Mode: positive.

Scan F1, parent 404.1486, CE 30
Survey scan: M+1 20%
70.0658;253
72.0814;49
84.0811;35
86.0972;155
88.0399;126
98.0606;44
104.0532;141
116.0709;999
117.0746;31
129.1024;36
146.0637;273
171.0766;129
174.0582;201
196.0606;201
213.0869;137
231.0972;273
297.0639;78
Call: Likely formula C16H25N3O7S ([M+H]+, ion C16H26N3O7S+). Elutes at 453 s.
Fragment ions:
- 231.0972 C9H15N2O5+
- 213.0869 C9H13N2O4+
- 196.0606 C9H10NO4+
- 174.0582 C7H12NO2S+
- 171.0766 C7H11N2O3+
- 146.0637 C6H12NOS+
- 116.0709 C5H10NO2+
- 104.0532 C4H10NS+
- 98.0606 C5H8NO+
- 88.0399 C3H6NO2+
- 86.0972 C5H12N+
- 72.0814 C4H10N+
- 70.0658 C4H8N+
Chance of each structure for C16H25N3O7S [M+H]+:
- CSCCC(NC(C)=O)C(=O)NC(CC(=O)O)C(=O)N1CCCC1C(=O)O (in silico) 22%
- none of these 78%

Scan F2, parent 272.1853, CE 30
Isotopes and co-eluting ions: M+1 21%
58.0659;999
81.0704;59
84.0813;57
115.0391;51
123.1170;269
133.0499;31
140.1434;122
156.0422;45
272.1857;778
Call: Likely formula C14H25NO4 ([M+H]+, ion C14H26NO4+). Elutes at 455 s.
Fragment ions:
- 272.1857 C14H26NO4+ (precursor)
- 140.1434 C9H18N+
- 123.1170 C9H15+
- 115.0391 C5H7O3+
- 84.0813 C5H10N+
- 81.0704 C6H9+
- 58.0659 C3H8N+
Chance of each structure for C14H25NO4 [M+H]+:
- COC(=O)CCC(=O)OC1CC(C)(C)NC(C)(C)C1 25%
- CC1(C)CC(OC(=O)CCCC(=O)O)CC(C)(C)N1 23%
- CC(CC(=O)OC1CC(C)(C)NC(C)(C)C1)C(=O)O 4%
- none of these 48%

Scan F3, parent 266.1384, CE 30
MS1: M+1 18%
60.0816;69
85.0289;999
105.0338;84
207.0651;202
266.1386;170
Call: Level 2: Benzoyl-carnitine | C14H20NO4 | [M]+ | C[N+](C)(C)CC(CC(=O)O)OC(=O)c1ccccc1. Elutes at 455 s.
Fragment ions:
- 266.1386 C14H20NO4+ (precursor)
- 207.0651 C11H11O4+ (piece *CC(CC(=O)O)OC(=O)c1ccccc1)
- 105.0338 C7H5O+ benzoyl
- 85.0289 C4H5O2+ acylcarnitine marker
- 60.0816 C3H10N+ protonated trimethylamine

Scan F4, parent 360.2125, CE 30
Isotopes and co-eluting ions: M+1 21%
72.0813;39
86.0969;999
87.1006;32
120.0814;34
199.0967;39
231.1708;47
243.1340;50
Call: Likely formula C16H29N3O6 ([M+H]+, ion C16H30N3O6+). Elutes at 456 s.
Fragment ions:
- 243.1340 C11H19N2O4+
- 231.1708 C11H23N2O3+
- 86.0969 C5H12N+

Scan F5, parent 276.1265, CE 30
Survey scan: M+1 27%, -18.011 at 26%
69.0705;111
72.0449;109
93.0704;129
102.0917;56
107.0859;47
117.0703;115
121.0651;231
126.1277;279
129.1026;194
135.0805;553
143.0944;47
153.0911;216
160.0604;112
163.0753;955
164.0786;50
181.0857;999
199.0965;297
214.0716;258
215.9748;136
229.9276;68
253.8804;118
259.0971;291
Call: Ion formula C12H22NO4S+; adduct and structure open. Elutes at 457 s.
Fragment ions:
- 199.0965 C10H15O4+ (loss of C2H7NS)
- 181.0857 C10H13O3+ (loss of C2H9NOS)
- 163.0753 C10H11O2+
- 160.0604 C6H10NO4+
- 153.0911 C9H13O2+
- 135.0805 C9H11O+
- 121.0651 C8H9O+
- 117.0703 C9H9+
- 107.0859 C8H11+
- 93.0704 C7H9+
- 69.0705 C5H9+

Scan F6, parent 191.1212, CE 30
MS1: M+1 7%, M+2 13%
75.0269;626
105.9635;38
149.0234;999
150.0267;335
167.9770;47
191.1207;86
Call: Unassigned. Elutes at 457 s.

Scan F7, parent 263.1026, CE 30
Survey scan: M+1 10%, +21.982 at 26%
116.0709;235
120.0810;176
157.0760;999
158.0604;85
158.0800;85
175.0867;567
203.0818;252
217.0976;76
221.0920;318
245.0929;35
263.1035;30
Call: Likely formula C13H14N2O4 ([M+H]+, ion C13H15N2O4+). Elutes at 459 s.
Fragment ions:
- 263.1035 C13H15N2O4+ (precursor)
- 221.0920 C11H13N2O3+ (loss of C2H2O)
- 217.0976 C12H13N2O2+ (loss of CH2O2)
- 203.0818 C11H11N2O2+ (loss of C2H4O2)
- 175.0867 C10H11N2O+ (loss of C3H4O3)
- 158.0604 C10H8NO+
- 157.0760 C10H9N2+
- 120.0810 C8H10N+
- 116.0709 C5H10NO2+
Chance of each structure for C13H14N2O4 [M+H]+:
- CC(=O)N1C(C(=O)O)CC2(O)c3ccccc3NC12 40%
- 2-acetamido-3-(2-oxo-1,3-dihydroindol-3-yl)propanoic acid, CC(=O)NC(CC1C(=O)Nc2ccccc21)C(=O)O 16%
- none of these 44%

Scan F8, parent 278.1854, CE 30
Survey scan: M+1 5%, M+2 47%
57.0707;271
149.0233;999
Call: No annotation. Elutes at 459 s.

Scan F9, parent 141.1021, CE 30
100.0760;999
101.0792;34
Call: Ion formula C7H13N2O+; adduct and structure open. Elutes at 462 s.
Fragment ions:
- 100.0760 C5H10NO+ (loss of C2H3N)

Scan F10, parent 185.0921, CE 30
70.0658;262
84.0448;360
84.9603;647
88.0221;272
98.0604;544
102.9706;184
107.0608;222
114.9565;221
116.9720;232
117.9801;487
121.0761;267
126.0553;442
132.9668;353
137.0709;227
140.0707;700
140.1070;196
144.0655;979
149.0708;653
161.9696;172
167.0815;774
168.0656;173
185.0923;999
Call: Ion formula C8H13N2O3+; adduct and structure open. Elutes at 463 s.
Fragment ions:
- 185.0923 C8H13N2O3+ (precursor)
- 168.0656 C8H10NO3+ (loss of NH3)
- 167.0815 C8H11N2O2+ (loss of H2O)
- 149.0708 C8H9N2O+ (loss of 2 H2O)
- 144.0655 C6H10NO3+ (loss of C2H3N)
- 140.0707 C7H10NO2+ (loss of CH3NO)
- 137.0709 C7H9N2O+ (loss of CH4O2)
- 126.0553 C6H8NO2+ (loss of C2H5NO)
- 121.0761 C7H9N2+ (loss of CH2O2 + H2O)
- 107.0608 C6H7N2+ (loss of C2H6O3)
- 98.0604 C5H8NO+ (loss of C3H5NO2)
- 84.0448 C4H6NO+
- 70.0658 C4H8N+

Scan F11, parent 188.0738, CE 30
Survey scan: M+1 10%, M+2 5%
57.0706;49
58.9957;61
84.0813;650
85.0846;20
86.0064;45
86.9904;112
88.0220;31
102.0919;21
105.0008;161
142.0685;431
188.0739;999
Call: Ion formula C8H14NO2S+; adduct and structure open. Elutes at 465 s.
Fragment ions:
- 188.0739 C8H14NO2S+ (precursor)
- 142.0685 C7H12NS+ (loss of CH2O2)
- 105.0008 C3H5O2S+ (loss of C5H9N)
- 88.0220 C3H6NS+
- 86.9904 C3H3OS+
- 86.0064 C3H4NS+
- 84.0813 C5H10N+
- 58.9957 C2H3S+
- 57.0706 C4H9+

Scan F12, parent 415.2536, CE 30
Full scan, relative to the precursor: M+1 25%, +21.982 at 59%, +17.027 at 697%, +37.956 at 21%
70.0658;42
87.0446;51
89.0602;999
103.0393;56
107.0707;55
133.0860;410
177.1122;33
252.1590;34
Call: Nonaethylene glycol, OCCOCCOCCOCCOCCOCCOCCOCCOCCO; C18H38O10, [M+H]+. No standard was run. Class: Organooxygen compounds. Elutes at 466 s.
Fragment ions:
- 133.0860 C6H13O3+ (piece *CCOCCOCCO)
- 107.0707 C4H11O3+ (piece *OCCOCCO)
- 103.0393 C4H7O3+
- 89.0602 C4H9O2+ (piece *CCOCCO)
- 87.0446 C4H7O2+
Chance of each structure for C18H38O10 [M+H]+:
- Nonaethylene glycol, OCCOCCOCCOCCOCCOCCOCCOCCOCCO 92%
- none of these 8%

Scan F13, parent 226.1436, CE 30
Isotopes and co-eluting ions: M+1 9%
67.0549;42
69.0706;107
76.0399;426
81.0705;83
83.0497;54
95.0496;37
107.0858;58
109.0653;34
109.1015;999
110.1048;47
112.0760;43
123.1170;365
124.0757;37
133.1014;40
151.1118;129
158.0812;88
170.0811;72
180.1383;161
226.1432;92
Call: Ion formula C12H20NO3+; adduct and structure open. Class: Carboxylic acids and derivatives. Elutes at 467 s.
Fragment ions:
- 226.1432 C12H20NO3+ (precursor)
- 180.1383 C11H18NO+ (loss of CH2O2)
- 170.0811 C8H12NO3+ (loss of C4H8)
- 158.0812 C7H12NO3+ (loss of C5H8)
- 151.1118 C10H15O+ (loss of C2H5NO2)
- 133.1014 C10H13+ (loss of C2H7NO3)
- 123.1170 C9H15+
- 112.0760 C6H10NO+
- 109.1015 C8H13+
- 107.0858 C8H11+
- 83.0497 C5H7O+
- 81.0705 C6H9+
- 76.0399 C2H6NO2+
- 69.0706 C5H9+
- 67.0549 C5H7+

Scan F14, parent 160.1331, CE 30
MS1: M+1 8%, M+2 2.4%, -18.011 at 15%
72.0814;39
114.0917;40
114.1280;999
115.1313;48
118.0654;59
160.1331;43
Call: C8H17NO2, seen as [M+H]+. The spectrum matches 2-aminooctanoic acid, CCCCCCC(N)C(=O)O (MSI level 2). The spectrum does not separate it from CCCNC(C(=O)O)C(C)C. Elutes at 468 s.
Fragment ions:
- 160.1331 C8H18NO2+ (precursor)
- 114.1280 C7H16N+ (loss of CH2O2)

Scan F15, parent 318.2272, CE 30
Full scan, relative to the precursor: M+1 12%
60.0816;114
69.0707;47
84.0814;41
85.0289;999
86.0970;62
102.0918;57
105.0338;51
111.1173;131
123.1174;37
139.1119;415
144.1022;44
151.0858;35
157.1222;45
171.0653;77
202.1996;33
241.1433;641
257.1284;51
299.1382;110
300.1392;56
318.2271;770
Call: acylcarnitine; CAR 9:0;O; C16H31NO5; [M+H]+. Elutes at 470 s.
Fragment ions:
- 318.2271 C16H32NO5+ (precursor)
- 241.1433 C13H21O4+ (loss of C3H11NO)
- 171.0653 C8H11O4+
- 157.1222 C9H17O2+
- 144.1022 C7H14NO2+
- 139.1119 C9H15O+
- 111.1173 C8H15+
- 105.0338 C7H5O+
- 102.0918 C5H12NO+
- 86.0970 C5H12N+
- 85.0289 C4H5O2+
- 84.0814 C5H10N+
- 69.0707 C5H9+
- 60.0816 C3H10N+

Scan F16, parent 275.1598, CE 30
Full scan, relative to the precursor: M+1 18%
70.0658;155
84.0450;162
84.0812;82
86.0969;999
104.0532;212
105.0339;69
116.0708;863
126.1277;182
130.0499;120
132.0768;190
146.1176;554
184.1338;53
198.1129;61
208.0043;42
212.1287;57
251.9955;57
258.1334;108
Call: Likely formula C12H22N2O5 ([M+H]+, ion C12H23N2O5+). Elutes at 472 s.
Fragment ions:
- 258.1334 C12H20NO5+ (loss of NH3)
- 212.1287 C11H18NO3+ (loss of CH5NO2)
- 198.1129 C10H16NO3+ (loss of C2H7NO2)
- 184.1338 C10H18NO2+ (loss of C2H5NO3)
- 146.1176 C7H16NO2+
- 130.0499 C5H8NO3+
- 126.1277 C8H16N+
- 116.0708 C5H10NO2+
- 105.0339 C7H5O+
- 86.0969 C5H12N+
- 84.0812 C5H10N+
- 84.0450 C4H6NO+
- 70.0658 C4H8N+

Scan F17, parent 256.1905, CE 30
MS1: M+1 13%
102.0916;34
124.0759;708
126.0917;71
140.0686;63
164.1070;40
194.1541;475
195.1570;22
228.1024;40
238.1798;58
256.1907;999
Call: Tentative composition C14H26NO3+. Elutes at 473 s.
Fragment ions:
- 256.1907 C14H26NO3+ (precursor)
- 238.1798 C14H24NO2+ (loss of H2O)
- 194.1541 C12H20NO+ (loss of C2H6O2)
- 126.0917 C7H12NO+
- 124.0759 C7H10NO+
- 102.0916 C5H12NO+

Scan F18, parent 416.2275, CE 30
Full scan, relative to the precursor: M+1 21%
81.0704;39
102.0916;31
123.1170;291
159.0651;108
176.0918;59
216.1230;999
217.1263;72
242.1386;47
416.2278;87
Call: Tentative composition C20H34NO8+. Elutes at 477 s.
Fragment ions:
- 416.2278 C20H34NO8+ (precursor)
- 242.1386 C12H20NO4+
- 216.1230 C10H18NO4+
- 176.0918 C7H14NO4+
- 159.0651 C7H11O4+
- 123.1170 C9H15+

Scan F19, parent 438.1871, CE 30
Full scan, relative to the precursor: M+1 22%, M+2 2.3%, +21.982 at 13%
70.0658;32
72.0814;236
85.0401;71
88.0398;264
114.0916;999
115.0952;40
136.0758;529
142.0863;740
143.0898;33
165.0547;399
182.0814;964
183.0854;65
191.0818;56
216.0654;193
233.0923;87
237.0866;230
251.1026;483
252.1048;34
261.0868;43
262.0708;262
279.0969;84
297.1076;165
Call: Likely formula C20H27N3O8 ([M+H]+, ion C20H28N3O8+). Elutes at 481 s.
Fragment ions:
- 297.1076 C13H17N2O6+
- 279.0969 C13H15N2O5+
- 262.0708 C13H12NO5+
- 261.0868 C13H13N2O4+
- 251.1026 C12H15N2O4+
- 237.0866 C11H13N2O4+
- 233.0923 C12H13N2O3+
- 216.0654 C12H10NO3+
- 191.0818 C10H11N2O2+
- 182.0814 C9H12NO3+
- 165.0547 C9H9O3+
- 142.0863 C7H12NO2+
- 136.0758 C8H10NO+
- 114.0916 C6H12NO+
- 88.0398 C3H6NO2+
- 85.0401 C3H5N2O+
- 72.0814 C4H10N+
Chance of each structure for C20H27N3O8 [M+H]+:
- CC(=O)NC(C(=O)NC(CC(=O)O)C(=O)NC(Cc1ccc(O)cc1)C(=O)O)C(C)C (in silico) 22%
- none of these 78%

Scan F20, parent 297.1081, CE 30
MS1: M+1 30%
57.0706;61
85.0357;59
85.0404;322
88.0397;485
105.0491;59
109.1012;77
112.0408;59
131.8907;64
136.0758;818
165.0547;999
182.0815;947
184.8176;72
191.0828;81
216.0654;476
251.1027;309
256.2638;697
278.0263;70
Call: Ion formula C13H17N2O6+; adduct and structure open. Elutes at 481 s.
Fragment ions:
- 251.1027 C12H15N2O4+ (loss of CH2O2)
- 216.0654 C12H10NO3+ (loss of CH7NO3)
- 182.0815 C9H12NO3+
- 165.0547 C9H9O3+
- 136.0758 C8H10NO+
- 109.1012 C8H13+
- 88.0397 C3H6NO2+
- 85.0404 C3H5N2O+
- 57.0706 C4H9+

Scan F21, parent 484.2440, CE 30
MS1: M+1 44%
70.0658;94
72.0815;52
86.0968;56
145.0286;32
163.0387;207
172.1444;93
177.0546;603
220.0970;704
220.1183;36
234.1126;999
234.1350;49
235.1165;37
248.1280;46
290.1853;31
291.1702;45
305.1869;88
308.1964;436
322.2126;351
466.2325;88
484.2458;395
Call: Ion formula C26H34N3O6+; adduct and structure open. Elutes at 483 s.
Fragment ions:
- 484.2458 C26H34N3O6+ (precursor)
- 322.2126 C17H28N3O3+
- 308.1964 C16H26N3O3+
- 305.1869 C17H25N2O3+
- 291.1702 C16H23N2O3+
- 248.1280 C14H18NO3+
- 234.1126 C13H16NO3+
- 220.0970 C12H14NO3+
- 177.0546 C10H9O3+
- 172.1444 C8H18N3O+
- 163.0387 C9H7O3+
- 86.0968 C5H12N+
- 72.0815 C4H10N+
- 70.0658 C4H8N+

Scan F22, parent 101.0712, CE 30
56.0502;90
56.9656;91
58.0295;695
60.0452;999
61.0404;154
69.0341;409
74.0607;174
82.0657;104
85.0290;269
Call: Ion formula C4H9N2O+; adduct and structure open. Elutes at 484 s.
Fragment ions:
- 74.0607 C3H8NO+ (loss of HCN)
- 60.0452 C2H6NO+ (loss of C2H3N)
- 58.0295 C2H4NO+ (loss of C2H5N)
- 56.0502 C3H6N+ (loss of CH3NO)

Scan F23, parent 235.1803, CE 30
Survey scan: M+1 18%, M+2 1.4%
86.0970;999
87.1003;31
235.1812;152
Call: Likely formula C14H22N2O ([M+H]+, ion C14H23N2O+). Elutes at 485 s.
Fragment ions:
- 235.1812 C14H23N2O+ (precursor)
- 86.0970 C5H12N+

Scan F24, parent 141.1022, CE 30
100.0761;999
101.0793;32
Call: Ion formula C7H13N2O+; adduct and structure open. Elutes at 486 s.
Fragment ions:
- 100.0761 C5H10NO+ (loss of C2H3N)

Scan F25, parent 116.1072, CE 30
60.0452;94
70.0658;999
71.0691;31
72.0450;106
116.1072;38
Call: Ion formula C6H14NO+; adduct and structure open. Elutes at 487 s.
Fragment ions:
- 116.1072 C6H14NO+ (precursor)
- 72.0450 C3H6NO+ (loss of C3H8)
- 70.0658 C4H8N+ (loss of C2H6O)
- 60.0452 C2H6NO+ (loss of C4H8)

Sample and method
Organism: Mus musculus
Acquired on: Thermo Q Exactive Orbitrap
Method: positive mode
Time: day 21 after surgery
Treatment: sham surgery
Strain: C57BL/6
Material: kidney
Run details: chromatography: Reversed phase; ACQUITY UPLC® HSS T3 column
Data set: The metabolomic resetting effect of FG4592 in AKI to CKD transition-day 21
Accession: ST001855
